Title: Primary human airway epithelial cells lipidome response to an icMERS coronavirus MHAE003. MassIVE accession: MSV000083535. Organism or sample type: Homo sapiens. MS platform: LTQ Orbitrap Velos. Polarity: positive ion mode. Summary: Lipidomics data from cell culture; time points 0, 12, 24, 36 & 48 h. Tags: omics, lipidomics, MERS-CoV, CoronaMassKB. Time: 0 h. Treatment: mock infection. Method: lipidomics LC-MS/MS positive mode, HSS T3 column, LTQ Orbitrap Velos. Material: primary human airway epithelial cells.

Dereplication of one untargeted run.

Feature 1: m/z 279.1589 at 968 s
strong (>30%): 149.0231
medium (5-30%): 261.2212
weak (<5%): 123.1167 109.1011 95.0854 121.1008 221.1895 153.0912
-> Level 3: C16H22O4 | [M+H]+ | Dibutyl phthalate or isomer | CCCCOC(=O)c1ccccc1C(=O)OCCCC.
Assigned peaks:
  m/z 149.0231 C8H5O3+ (C8H18O lost)
  m/z 123.1167 C9H15+ (C7H8O4 lost)
  m/z 121.1008 C9H13+ (C7H10O4 lost)
  m/z 109.1011 C8H13+ (C8H10O4 lost)
  m/z 95.0854 C7H11+ (C9H12O4 lost)

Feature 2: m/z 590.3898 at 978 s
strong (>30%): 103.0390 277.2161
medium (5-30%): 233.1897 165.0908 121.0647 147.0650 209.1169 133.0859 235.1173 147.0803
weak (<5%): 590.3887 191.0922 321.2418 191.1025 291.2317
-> Likely formula C30H52O10 ([M+NH4]+, ion C30H56NO10+). (p = 0.98).
Candidates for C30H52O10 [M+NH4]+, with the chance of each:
  CC(C)(C)CC(C)(C)c1ccc(OCCOCCOCCOCCOCCOCCOCCOCC(=O)O)cc1 (in silico), p=0.20
  CCCCCCCCc1ccc(OCCOCCOCCOCCOCCOCCOCCOCC(=O)O)cc1, p=0.08
  other, p=0.72
Assigned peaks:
  m/z 590.3887 C30H56NO10+ precursor
  m/z 277.2161 C18H29O2+
  m/z 235.1173 C10H19O6+
  m/z 233.1897 C16H25O+
  m/z 209.1169 C12H17O3+
  m/z 165.0908 C10H13O2+
  m/z 147.0803 C10H11O+
  m/z 147.0650 C6H11O4+
  m/z 133.0859 C6H13O3+
  m/z 121.0647 C8H9O+
  m/z 103.0390 C4H7O3+

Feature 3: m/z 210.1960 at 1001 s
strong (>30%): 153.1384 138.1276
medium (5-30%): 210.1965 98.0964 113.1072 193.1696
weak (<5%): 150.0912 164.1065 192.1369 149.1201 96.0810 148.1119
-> Likely formula C12H23N3 ([M+H]+, ion C12H24N3+). (p = 0.85).
Assigned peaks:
  m/z 210.1965 C12H24N3+ precursor
  m/z 193.1696 C12H21N2+ (NH3 lost)
  m/z 153.1384 C9H17N2+ (C3H7N lost)
  m/z 138.1276 C9H16N+ (C3H8N2 lost)
  m/z 113.1072 C6H13N2+ (C6H11N lost)
  m/z 98.0964 C6H12N+ (C6H12N2 lost)

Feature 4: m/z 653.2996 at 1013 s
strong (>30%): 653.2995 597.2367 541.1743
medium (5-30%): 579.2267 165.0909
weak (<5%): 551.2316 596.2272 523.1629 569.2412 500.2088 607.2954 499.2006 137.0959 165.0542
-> Formula C29H48O16 ([M+H]+), rings plus double bonds: 6. No structure assigned.
Assigned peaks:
  m/z 653.2995 C29H49O16+ precursor
  m/z 597.2367 C25H41O16+ (C4H8 lost)
  m/z 579.2267 C25H39O15+ (C4H10O lost)
  m/z 551.2316 C24H39O14+ (C5H10O2 lost)
  m/z 541.1743 C21H33O16+ (C8H16 lost)
  m/z 523.1629 C21H31O15+ (C8H18O lost)
  m/z 165.0909 C10H13O2+

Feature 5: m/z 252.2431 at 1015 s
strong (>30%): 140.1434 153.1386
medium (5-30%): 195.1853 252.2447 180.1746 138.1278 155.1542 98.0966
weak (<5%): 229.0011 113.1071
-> Likely formula C15H29N3 ([M+H]+, ion C15H30N3+). (p = 0.98).
Assigned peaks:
  m/z 252.2447 C15H30N3+ precursor
  m/z 195.1853 C12H23N2+ (C3H7N lost)
  m/z 180.1746 C12H22N+ (C3H8N2 lost)
  m/z 155.1542 C9H19N2+ (C6H11N lost)
  m/z 153.1386 C9H17N2+ (C6H13N lost)
  m/z 140.1434 C9H18N+ (C6H12N2 lost)
  m/z 138.1278 C9H16N+ (C6H14N2 lost)
  m/z 98.0966 C6H12N+ (C9H18N2 lost)

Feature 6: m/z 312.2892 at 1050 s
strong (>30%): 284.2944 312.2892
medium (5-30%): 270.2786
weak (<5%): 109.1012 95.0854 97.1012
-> Likely formula C19H37NO2 ([M+H]+, ion C19H38NO2+). (p = 0.73).
Candidates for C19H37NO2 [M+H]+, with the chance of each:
  N-formyloctadecanamide, CCCCCCCCCCCCCCCCCC(=O)NC=O, p=0.19
  other, p=0.81
Assigned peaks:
  m/z 312.2892 C19H38NO2+ precursor
  m/z 284.2944 C18H38NO+ (CO lost)
  m/z 270.2786 C17H36NO+ (C2H2O lost)

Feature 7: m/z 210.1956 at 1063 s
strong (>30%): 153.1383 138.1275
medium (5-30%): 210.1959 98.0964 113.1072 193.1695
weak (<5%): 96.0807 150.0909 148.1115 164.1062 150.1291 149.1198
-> Likely formula C12H23N3 ([M+H]+, ion C12H24N3+). (p = 0.85).
Assigned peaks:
  m/z 210.1959 C12H24N3+ precursor
  m/z 193.1695 C12H21N2+ (NH3 lost)
  m/z 153.1383 C9H17N2+ (C3H7N lost)
  m/z 138.1275 C9H16N+ (C3H8N2 lost)
  m/z 113.1072 C6H13N2+ (C6H11N lost)
  m/z 98.0964 C6H12N+ (C6H12N2 lost)

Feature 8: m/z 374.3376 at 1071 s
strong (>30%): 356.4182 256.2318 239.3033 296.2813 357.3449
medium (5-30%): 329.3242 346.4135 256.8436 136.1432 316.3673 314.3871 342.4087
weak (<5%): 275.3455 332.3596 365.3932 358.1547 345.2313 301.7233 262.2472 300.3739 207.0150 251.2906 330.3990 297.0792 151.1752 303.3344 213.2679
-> Unassigned.

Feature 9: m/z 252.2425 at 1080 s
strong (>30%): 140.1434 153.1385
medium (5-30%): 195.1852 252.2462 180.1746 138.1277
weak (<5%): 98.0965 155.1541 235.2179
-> Likely formula C15H29N3 ([M+H]+, ion C15H30N3+). (p = 0.98).
Assigned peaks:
  m/z 252.2462 C15H30N3+ precursor
  m/z 195.1852 C12H23N2+ (C3H7N lost)
  m/z 180.1746 C12H22N+ (C3H8N2 lost)
  m/z 155.1541 C9H19N2+ (C6H11N lost)
  m/z 153.1385 C9H17N2+ (C6H13N lost)
  m/z 140.1434 C9H18N+ (C6H12N2 lost)
  m/z 138.1277 C9H16N+ (C6H14N2 lost)
  m/z 98.0965 C6H12N+ (C9H18N2 lost)

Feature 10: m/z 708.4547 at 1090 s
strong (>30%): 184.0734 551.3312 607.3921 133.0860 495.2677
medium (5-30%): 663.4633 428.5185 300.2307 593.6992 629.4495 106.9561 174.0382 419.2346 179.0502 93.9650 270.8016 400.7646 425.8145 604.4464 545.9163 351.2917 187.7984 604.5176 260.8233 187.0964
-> Formula only (level 4): ion C39H67NO8P+; adduct uncertain.
Assigned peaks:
  m/z 663.4633 C38H66NO6P+•
  m/z 607.3921 C38H56O4P+ (CH11NO4 lost)
  m/z 419.2346 C24H36O4P+
  m/z 300.2307 C20H30NO+
  m/z 187.0964 C9H15O4+
  m/z 184.0734 C5H15NO4P+
  m/z 179.0502 C13H7O+

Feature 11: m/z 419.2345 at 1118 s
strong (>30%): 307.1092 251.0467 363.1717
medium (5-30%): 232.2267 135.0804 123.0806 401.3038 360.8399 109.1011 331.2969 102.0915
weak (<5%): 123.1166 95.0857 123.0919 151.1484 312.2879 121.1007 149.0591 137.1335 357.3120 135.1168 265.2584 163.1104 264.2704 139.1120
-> Likely formula C24H35O4P ([M+H]+, ion C24H36O4P+). (p = 0.91).
Assigned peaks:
  m/z 363.1717 C20H28O4P+ (C4H8 lost)
  m/z 307.1092 C16H20O4P+ (C8H16 lost)
  m/z 251.0467 C12H12O4P+ (C12H24 lost)
  m/z 135.0804 C9H11O+
  m/z 123.1166 C9H15+
  m/z 123.0806 C8H11O+
  m/z 109.1011 C8H13+
  m/z 95.0857 C7H11+

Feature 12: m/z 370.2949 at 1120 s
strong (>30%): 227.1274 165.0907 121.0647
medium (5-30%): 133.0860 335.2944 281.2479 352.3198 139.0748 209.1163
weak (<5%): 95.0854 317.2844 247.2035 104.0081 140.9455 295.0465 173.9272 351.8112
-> Likely formula C21H36O4 ([M+NH4]+, ion C21H40NO4+). Likely class: Phenol ethers. (p = 0.94).
Candidates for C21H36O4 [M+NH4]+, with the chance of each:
  CCCCCCC(C)(C)c1ccc(OCCOCCOCCO)cc1, p=0.29
  other, p=0.71
Assigned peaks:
  m/z 281.2479 C18H33O2+ (C3H7NO2 lost)
  m/z 227.1274 C12H19O4+ (C9H21N lost)
  m/z 165.0907 C10H13O2+
  m/z 139.0748 C8H11O2+
  m/z 121.0647 C8H9O+
  m/z 95.0854 C7H11+

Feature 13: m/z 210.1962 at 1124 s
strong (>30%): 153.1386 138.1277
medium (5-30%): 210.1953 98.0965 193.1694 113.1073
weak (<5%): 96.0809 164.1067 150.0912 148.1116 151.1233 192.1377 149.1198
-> Likely formula C12H23N3 ([M+H]+, ion C12H24N3+). (p = 0.85).
Assigned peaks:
  m/z 210.1953 C12H24N3+ precursor
  m/z 193.1694 C12H21N2+ (NH3 lost)
  m/z 153.1386 C9H17N2+ (C3H7N lost)
  m/z 138.1277 C9H16N+ (C3H8N2 lost)
  m/z 113.1073 C6H13N2+ (C6H11N lost)
  m/z 98.0965 C6H12N+ (C6H12N2 lost)

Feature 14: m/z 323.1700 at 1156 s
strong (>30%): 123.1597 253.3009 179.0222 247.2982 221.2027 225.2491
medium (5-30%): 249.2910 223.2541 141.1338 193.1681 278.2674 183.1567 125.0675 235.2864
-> No confident match or formula.

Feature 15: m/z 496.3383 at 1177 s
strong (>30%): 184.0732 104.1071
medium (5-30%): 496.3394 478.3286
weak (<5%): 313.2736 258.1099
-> LPC 16:0, C24H50NO7P, [M+H]+; lysophosphatidylcholine by its class-specific fragments.
Assigned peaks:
  m/z 496.3394 C24H51NO7P+ precursor
  m/z 478.3286 C24H49NO6P+ (H2O lost)
  m/z 184.0732 C5H15NO4P+
  m/z 104.1071 C5H14NO+

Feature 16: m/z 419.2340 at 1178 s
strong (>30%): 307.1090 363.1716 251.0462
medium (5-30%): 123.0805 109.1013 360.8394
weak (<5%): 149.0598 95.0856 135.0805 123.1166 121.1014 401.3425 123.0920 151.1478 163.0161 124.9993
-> Likely formula C24H35O4P ([M+H]+, ion C24H36O4P+). (p = 0.93).
Candidates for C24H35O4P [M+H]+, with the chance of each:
  CC(C)(C)c1ccc(OP(=O)(O)Oc2ccccc2C(C)(C)C)c(C(C)(C)C)c1, p=0.11
  CC(C)(C)c1ccc(OP(=O)(O)Oc2ccc(C(C)(C)C)cc2C(C)(C)C)cc1 (in silico), p=0.05
  other, p=0.84
Assigned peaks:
  m/z 363.1716 C20H28O4P+ (C4H8 lost)
  m/z 307.1090 C16H20O4P+ (C8H16 lost)
  m/z 251.0462 C12H12O4P+ (C12H24 lost)
  m/z 135.0805 C9H11O+
  m/z 123.1166 C9H15+
  m/z 123.0805 C8H11O+
  m/z 109.1013 C8H13+
  m/z 95.0856 C7H11+

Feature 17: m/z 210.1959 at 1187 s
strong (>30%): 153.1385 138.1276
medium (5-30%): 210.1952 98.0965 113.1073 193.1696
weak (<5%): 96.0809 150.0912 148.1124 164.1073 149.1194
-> Likely formula C12H23N3 ([M+H]+, ion C12H24N3+). (p = 0.85).
Assigned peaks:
  m/z 210.1952 C12H24N3+ precursor
  m/z 193.1696 C12H21N2+ (NH3 lost)
  m/z 153.1385 C9H17N2+ (C3H7N lost)
  m/z 138.1276 C9H16N+ (C3H8N2 lost)
  m/z 113.1073 C6H13N2+ (C6H11N lost)
  m/z 98.0965 C6H12N+ (C6H12N2 lost)
  m/z 96.0809 C6H10N+ (C6H14N2 lost)

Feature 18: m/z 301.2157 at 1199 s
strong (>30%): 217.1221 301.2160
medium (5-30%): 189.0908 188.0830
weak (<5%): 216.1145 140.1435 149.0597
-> The ion is C20H29O2+. (p = 1.00).
Assigned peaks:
  m/z 301.2160 C20H29O2+ precursor
  m/z 217.1221 C14H17O2+ (C6H12 lost)
  m/z 189.0908 C12H13O2+ (C8H16 lost)
